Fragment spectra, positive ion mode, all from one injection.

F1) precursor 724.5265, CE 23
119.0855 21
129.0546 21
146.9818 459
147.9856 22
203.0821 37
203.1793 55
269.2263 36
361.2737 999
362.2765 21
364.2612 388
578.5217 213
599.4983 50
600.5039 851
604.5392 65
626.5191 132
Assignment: Ion formula C41H75NO7P+; adduct and structure open. Class: Glycerophospholipids. (p = 1.00). Elutes at 453 s.
Peak formulas, by exact mass: 203.1793 C15H23+; 361.2737 C23H37O3+; 364.2612 C18H39NO4P+

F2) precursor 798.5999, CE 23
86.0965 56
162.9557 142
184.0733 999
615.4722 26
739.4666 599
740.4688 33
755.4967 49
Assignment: Likely formula C45H84NO8P ([M+H]+, ion C45H85NO8P+). Class: Glycerophospholipids. (p = 0.99). Elutes at 453 s.
Peak formulas, by exact mass: 86.0965 C5H12N+; 184.0733 C5H15NO4P+

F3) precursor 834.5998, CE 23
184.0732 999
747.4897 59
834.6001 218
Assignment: Likely formula C48H84NO8P ([M+H]+, ion C48H85NO8P+). (p = 0.92). Elutes at 454 s.
Peak formulas, by exact mass: 184.0732 C5H15NO4P+; 834.6001 C48H85NO8P+ precursor

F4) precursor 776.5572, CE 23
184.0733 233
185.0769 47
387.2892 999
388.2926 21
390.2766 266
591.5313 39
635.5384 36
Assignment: Ion formula C45H79NO7P+; adduct and structure open. (p = 1.00). Elutes at 456 s.
Peak formulas, by exact mass: 184.0733 C5H15NO4P+; 387.2892 C25H39O3+; 390.2766 C20H41NO4P+

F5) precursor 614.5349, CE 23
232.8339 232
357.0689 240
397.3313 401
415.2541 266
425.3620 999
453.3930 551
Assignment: Likely formula C36H68O6 ([M+NH4]+, ion C36H72NO6+). (p = 0.98). Elutes at 456 s.
Peak formulas, by exact mass: 397.3313 C24H45O4+; 425.3620 C26H49O4+; 453.3930 C28H53O4+

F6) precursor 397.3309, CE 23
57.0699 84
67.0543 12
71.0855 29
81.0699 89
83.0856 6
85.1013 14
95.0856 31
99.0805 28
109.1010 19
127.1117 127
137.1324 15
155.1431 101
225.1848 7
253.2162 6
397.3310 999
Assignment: Ion formula C24H45O4+; adduct and structure open. May be an in-source fragment. (p = 0.99). Elutes at 456 s.
Peak formulas, by exact mass: 57.0699 C4H9+; 67.0543 C5H7+; 71.0855 C5H11+; 81.0699 C6H9+; 83.0856 C6H11+; 85.1013 C6H13+; 95.0856 C7H11+; 99.0805 C6H11O+; 109.1010 C8H13+; 127.1117 C8H15O+; 137.1324 C10H17+; 155.1431 C10H19O+; 225.1848 C14H25O2+; 253.2162 C16H29O2+; 397.3310 C24H45O4+ precursor

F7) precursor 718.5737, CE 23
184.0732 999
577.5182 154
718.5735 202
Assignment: Likely formula C40H80NO7P ([M+H]+, ion C40H81NO7P+). Class: Glycerophospholipids. (p = 0.99). Elutes at 458 s.
Peak formulas, by exact mass: 184.0732 C5H15NO4P+; 577.5182 C37H69O4+; 718.5735 C40H81NO7P+ precursor

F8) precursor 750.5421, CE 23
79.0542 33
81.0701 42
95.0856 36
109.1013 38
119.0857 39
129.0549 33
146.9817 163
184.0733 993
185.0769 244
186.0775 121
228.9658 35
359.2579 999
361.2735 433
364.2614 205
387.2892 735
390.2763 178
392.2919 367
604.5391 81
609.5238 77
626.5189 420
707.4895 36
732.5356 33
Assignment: Ion formula C43H77NO7P+; adduct and structure open. (p = 0.99). Elutes at 458 s.
Peak formulas, by exact mass: 81.0701 C6H9+; 184.0733 C5H15NO4P+; 359.2579 C23H35O3+; 361.2735 C23H37O3+; 364.2614 C18H39NO4P+; 387.2892 C25H39O3+; 390.2763 C20H41NO4P+; 392.2919 C20H43NO4P+; 609.5238 C41H69O3+

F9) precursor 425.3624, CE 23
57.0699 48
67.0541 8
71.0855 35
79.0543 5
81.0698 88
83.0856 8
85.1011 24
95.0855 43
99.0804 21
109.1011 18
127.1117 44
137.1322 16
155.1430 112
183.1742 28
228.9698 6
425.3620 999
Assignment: Ion formula C26H49O4+; adduct and structure open. (p = 1.00). Elutes at 462 s.
Peak formulas, by exact mass: 57.0699 C4H9+; 67.0541 C5H7+; 71.0855 C5H11+; 79.0543 C6H7+; 81.0698 C6H9+; 83.0856 C6H11+; 85.1011 C6H13+; 95.0855 C7H11+; 99.0804 C6H11O+; 109.1011 C8H13+; 127.1117 C8H15O+; 137.1322 C10H17+; 155.1430 C10H19O+; 183.1742 C12H23O+; 425.3620 C26H49O4+ precursor

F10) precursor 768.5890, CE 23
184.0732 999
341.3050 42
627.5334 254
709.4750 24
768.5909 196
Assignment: Level 3: PC O-36:4 | C44H82NO7P | [M+H]+. Sum composition; the individual chains are not resolved. Elutes at 465 s.
Peak formulas, by exact mass: 184.0732 C5H15NO4P+; 341.3050 C21H41O3+; 627.5334 C41H71O4+; 768.5909 C44H83NO7P+ precursor

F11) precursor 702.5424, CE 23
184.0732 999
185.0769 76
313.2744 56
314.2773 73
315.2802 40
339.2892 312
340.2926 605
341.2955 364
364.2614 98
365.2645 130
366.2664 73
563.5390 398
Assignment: Ion formula C39H77NO7P+; adduct and structure open. Class: Glycerophospholipids. (p = 0.94). Elutes at 465 s.
Peak formulas, by exact mass: 184.0732 C5H15NO4P+; 313.2744 C19H37O3+; 339.2892 C21H39O3+; 364.2614 C18H39NO4P+; 563.5390 C37H71O3+

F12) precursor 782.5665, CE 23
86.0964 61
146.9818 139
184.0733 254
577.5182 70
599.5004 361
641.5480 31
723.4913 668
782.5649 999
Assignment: [M+Na]+ of PC 34:1, C42H82NO8P. (p = 0.94). Elutes at 466 s.
Peak formulas, by exact mass: 86.0964 C5H12N+; 146.9818 C2H5NaO4P+; 599.5004 C37H68NaO4+; 641.5480 C40H74NaO4+; 723.4913 C39H73NaO8P+ (loss of C3H9N); 782.5649 C42H82NNaO8P+ precursor

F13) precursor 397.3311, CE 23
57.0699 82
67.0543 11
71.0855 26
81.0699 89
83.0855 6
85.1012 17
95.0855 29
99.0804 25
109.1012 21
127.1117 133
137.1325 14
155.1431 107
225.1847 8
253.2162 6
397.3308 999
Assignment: Ion formula C24H45O4+; adduct and structure open. May be an in-source fragment. (p = 0.99). Elutes at 468 s.
Peak formulas, by exact mass: 57.0699 C4H9+; 67.0543 C5H7+; 71.0855 C5H11+; 81.0699 C6H9+; 83.0855 C6H11+; 85.1012 C6H13+; 95.0855 C7H11+; 99.0804 C6H11O+; 109.1012 C8H13+; 127.1117 C8H15O+; 137.1325 C10H17+; 155.1431 C10H19O+; 225.1847 C14H25O2+; 253.2162 C16H29O2+; 397.3308 C24H45O4+ precursor

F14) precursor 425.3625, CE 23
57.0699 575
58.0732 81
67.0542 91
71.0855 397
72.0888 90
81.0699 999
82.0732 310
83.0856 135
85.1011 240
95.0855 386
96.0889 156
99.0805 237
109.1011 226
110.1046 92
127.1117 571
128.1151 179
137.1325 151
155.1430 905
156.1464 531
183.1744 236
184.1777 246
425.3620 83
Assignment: Ion formula C26H49O4+; adduct and structure open. May be an in-source fragment. (p = 1.00). Elutes at 470 s.
Peak formulas, by exact mass: 57.0699 C4H9+; 67.0542 C5H7+; 71.0855 C5H11+; 81.0699 C6H9+; 83.0856 C6H11+; 85.1011 C6H13+; 95.0855 C7H11+; 99.0805 C6H11O+; 109.1011 C8H13+; 127.1117 C8H15O+; 137.1325 C10H17+; 155.1430 C10H19O+; 183.1744 C12H23O+; 425.3620 C26H49O4+ precursor

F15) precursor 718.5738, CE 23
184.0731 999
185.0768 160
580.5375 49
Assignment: [M+H]+ of PC O-32:1, C40H80NO7P (rule-based lipid annotation). Only the total of carbons and double bonds is known. Elutes at 471 s.
Peak formulas, by exact mass: 184.0731 C5H15NO4P+

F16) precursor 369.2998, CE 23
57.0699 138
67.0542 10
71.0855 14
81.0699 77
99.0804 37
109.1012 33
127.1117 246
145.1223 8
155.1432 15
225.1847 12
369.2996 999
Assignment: Ion formula C22H41O4+; adduct and structure open. (p = 1.00). Elutes at 471 s.
Peak formulas, by exact mass: 57.0699 C4H9+; 67.0542 C5H7+; 71.0855 C5H11+; 81.0699 C6H9+; 99.0804 C6H11O+; 109.1012 C8H13+; 127.1117 C8H15O+; 155.1432 C10H19O+; 225.1847 C14H25O2+; 369.2996 C22H41O4+ precursor

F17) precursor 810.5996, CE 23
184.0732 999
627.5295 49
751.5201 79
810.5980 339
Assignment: [M+H]+ of PC 38:4, C46H84NO8P (rule-based lipid annotation). Elutes at 476 s.
Peak formulas, by exact mass: 184.0732 C5H15NO4P+; 810.5980 C46H85NO8P+ precursor

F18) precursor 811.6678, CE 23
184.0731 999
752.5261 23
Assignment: [M+H]+ of SM 42:3;O2, C47H91N2O6P. (p = 0.99). Elutes at 477 s.
Peak formulas, by exact mass: 184.0731 C5H15NO4P+

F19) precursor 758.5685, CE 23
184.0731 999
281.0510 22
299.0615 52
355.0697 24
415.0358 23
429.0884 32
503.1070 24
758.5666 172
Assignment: Level 3: PC 34:2 | C42H80NO8P | [M+H]+. Elutes at 478 s.
Peak formulas, by exact mass: 184.0731 C5H15NO4P+; 758.5666 C42H81NO8P+ precursor

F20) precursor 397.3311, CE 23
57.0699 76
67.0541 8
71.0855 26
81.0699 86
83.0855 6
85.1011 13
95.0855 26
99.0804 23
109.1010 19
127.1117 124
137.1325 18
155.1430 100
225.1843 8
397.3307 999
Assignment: Ion formula C24H45O4+; adduct and structure open. (p = 0.99). Elutes at 480 s.
Peak formulas, by exact mass: 57.0699 C4H9+; 67.0541 C5H7+; 71.0855 C5H11+; 81.0699 C6H9+; 83.0855 C6H11+; 85.1011 C6H13+; 95.0855 C7H11+; 99.0804 C6H11O+; 109.1010 C8H13+; 127.1117 C8H15O+; 137.1325 C10H17+; 155.1430 C10H19O+; 225.1843 C14H25O2+; 397.3307 C24H45O4+ precursor

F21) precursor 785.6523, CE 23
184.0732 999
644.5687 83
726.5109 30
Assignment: [M+H]+ of SM 40:2;O2, C45H89N2O6P. (p = 0.96). Elutes at 481 s.
Peak formulas, by exact mass: 184.0732 C5H15NO4P+

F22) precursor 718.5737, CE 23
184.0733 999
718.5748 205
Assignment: [M+H]+ of PC O-32:1, C40H80NO7P. (p = 0.95). Elutes at 481 s.
Peak formulas, by exact mass: 184.0733 C5H15NO4P+; 718.5748 C40H81NO7P+ precursor

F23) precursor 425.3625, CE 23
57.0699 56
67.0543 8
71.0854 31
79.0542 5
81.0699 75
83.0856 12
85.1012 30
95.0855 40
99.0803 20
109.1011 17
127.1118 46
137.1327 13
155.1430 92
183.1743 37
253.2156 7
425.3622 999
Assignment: Ion formula C26H49O4+; adduct and structure open. (p = 1.00). Elutes at 482 s.
Peak formulas, by exact mass: 57.0699 C4H9+; 67.0543 C5H7+; 71.0854 C5H11+; 79.0542 C6H7+; 81.0699 C6H9+; 83.0856 C6H11+; 85.1012 C6H13+; 95.0855 C7H11+; 99.0803 C6H11O+; 109.1011 C8H13+; 127.1118 C8H15O+; 137.1327 C10H17+; 155.1430 C10H19O+; 183.1743 C12H23O+; 253.2156 C16H29O2+; 425.3622 C26H49O4+ precursor

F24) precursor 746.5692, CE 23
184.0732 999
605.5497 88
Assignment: Ion formula C41H81NO8P+; adduct and structure open. Class: Glycerophospholipids. (p = 0.99). Elutes at 483 s.
Peak formulas, by exact mass: 184.0732 C5H15NO4P+; 605.5497 C39H73O4+

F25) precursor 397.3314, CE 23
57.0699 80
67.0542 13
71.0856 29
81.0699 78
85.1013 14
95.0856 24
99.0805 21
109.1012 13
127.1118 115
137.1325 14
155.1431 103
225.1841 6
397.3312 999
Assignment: Ion formula C24H45O4+; adduct and structure open. May be an in-source fragment. (p = 0.99). Elutes at 491 s.
Peak formulas, by exact mass: 57.0699 C4H9+; 67.0542 C5H7+; 71.0856 C5H11+; 81.0699 C6H9+; 85.1013 C6H13+; 95.0856 C7H11+; 99.0805 C6H11O+; 109.1012 C8H13+; 127.1118 C8H15O+; 137.1325 C10H17+; 155.1431 C10H19O+; 225.1841 C14H25O2+; 397.3312 C24H45O4+ precursor

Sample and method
Source: Homo sapiens
Instrument: Thermo Orbitrap Exploris 240
Material: cultured fibroblast cells
Treatment: mock infection
Time: 72 hours post infection
Strain: HFF-hTERT fibroblasts
Sample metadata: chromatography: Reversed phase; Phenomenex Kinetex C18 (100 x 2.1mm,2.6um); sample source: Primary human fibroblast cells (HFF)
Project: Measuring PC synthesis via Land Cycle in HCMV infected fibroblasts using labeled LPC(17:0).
